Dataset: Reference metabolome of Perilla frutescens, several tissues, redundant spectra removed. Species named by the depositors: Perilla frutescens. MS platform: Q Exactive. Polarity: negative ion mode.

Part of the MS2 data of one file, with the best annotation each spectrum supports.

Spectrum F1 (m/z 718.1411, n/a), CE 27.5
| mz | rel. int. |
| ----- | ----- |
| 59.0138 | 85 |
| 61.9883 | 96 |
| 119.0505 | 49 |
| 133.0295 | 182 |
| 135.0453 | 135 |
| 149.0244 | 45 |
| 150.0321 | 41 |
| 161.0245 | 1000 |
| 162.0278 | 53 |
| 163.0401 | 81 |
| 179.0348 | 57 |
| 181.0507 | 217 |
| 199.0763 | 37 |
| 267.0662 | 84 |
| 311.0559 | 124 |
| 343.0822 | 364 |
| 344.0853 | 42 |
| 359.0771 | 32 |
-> Formula only (level 4): C28H26FN7O15, [M-H]-.
Assigned peaks: 59.0138 C2H3O2- | 119.0505 C8H7O- | 133.0295 C8H5O2- | 135.0453 C8H7O2- | 149.0244 C8H5O3- | 161.0245 C9H5O3- | 163.0401 C9H7O3- | 181.0507 C9H9O4-

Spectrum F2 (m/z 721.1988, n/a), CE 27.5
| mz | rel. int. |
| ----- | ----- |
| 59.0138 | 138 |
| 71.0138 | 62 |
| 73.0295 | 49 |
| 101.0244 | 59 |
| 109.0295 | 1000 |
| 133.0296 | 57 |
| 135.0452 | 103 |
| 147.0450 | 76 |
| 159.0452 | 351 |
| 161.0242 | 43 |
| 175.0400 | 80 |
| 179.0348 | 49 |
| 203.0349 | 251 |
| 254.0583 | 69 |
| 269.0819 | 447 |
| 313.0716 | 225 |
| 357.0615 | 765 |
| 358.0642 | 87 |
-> Ion C33H37O18-, likely [M-H]- of C33H38O18; structure open.
Assigned peaks: 59.0138 C2H3O2- | 71.0138 C3H3O2- | 73.0295 C3H5O2- | 101.0244 C4H5O3- | 109.0295 C6H5O2- | 133.0296 C8H5O2- | 135.0452 C8H7O2- | 147.0450 C9H7O2- | 159.0452 C10H7O2- | 161.0242 C9H5O3- | 175.0400 C10H7O3- | 179.0348 C9H7O4- | 203.0349 C11H7O4- | 269.0819 C16H13O4- | 313.0716 C17H13O6- | 357.0615 C18H13O8-

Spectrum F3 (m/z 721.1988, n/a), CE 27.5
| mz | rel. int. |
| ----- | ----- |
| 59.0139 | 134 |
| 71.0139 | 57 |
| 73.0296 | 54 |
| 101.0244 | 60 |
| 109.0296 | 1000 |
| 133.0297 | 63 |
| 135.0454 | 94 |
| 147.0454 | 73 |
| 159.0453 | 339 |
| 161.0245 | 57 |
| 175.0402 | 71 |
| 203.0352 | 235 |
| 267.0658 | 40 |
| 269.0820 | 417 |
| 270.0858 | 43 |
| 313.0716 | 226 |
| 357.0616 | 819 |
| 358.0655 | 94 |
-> Ion C33H37O18-, likely [M-H]- of C33H38O18; structure open.
Assigned peaks: 59.0139 C2H3O2- | 71.0139 C3H3O2- | 73.0296 C3H5O2- | 101.0244 C4H5O3- | 109.0296 C6H5O2- | 133.0297 C8H5O2- | 135.0454 C8H7O2- | 147.0454 C9H7O2- | 159.0453 C10H7O2- | 161.0245 C9H5O3- | 175.0402 C10H7O3- | 203.0352 C11H7O4- | 269.0820 C16H13O4- | 313.0716 C17H13O6- | 357.0616 C18H13O8-

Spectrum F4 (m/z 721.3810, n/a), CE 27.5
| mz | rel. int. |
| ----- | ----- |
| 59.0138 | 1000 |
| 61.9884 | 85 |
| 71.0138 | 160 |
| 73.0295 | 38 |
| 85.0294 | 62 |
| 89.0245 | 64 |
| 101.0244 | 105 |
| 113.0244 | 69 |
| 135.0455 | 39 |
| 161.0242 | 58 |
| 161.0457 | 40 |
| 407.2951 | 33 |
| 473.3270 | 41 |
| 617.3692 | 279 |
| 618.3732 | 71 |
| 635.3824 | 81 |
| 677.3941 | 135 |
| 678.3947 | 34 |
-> Ion C38H57O13-, likely [M-H]- of C38H58O13; structure open.
Assigned peaks: 59.0138 C2H3O2- | 71.0138 C3H3O2- | 85.0294 C4H5O2- | 89.0245 C3H5O3- | 101.0244 C4H5O3- | 113.0244 C5H5O3- | 161.0242 C9H5O3- | 161.0457 C6H9O5- | 473.3270 C29H45O5- | 617.3692 C35H53O9- loss of C3H4O4 | 635.3824 C35H55O10- loss of C3H2O3 | 677.3941 C37H57O11- loss of CO2

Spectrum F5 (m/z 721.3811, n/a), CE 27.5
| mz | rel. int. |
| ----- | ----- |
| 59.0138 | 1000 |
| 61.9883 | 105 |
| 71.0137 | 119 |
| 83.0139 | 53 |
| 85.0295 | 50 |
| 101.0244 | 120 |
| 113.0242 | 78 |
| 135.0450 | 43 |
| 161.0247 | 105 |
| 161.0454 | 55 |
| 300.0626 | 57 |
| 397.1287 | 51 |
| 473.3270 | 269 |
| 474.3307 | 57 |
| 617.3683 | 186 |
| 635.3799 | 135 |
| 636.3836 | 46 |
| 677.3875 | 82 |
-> The ion is C38H57O13-.
Assigned peaks: 59.0138 C2H3O2- | 71.0137 C3H3O2- | 83.0139 C4H3O2- | 85.0295 C4H5O2- | 101.0244 C4H5O3- | 113.0242 C5H5O3- | 135.0450 C8H7O2- | 161.0247 C9H5O3- | 161.0454 C6H9O5- | 473.3270 C29H45O5- | 635.3799 C35H55O10- loss of C3H2O3
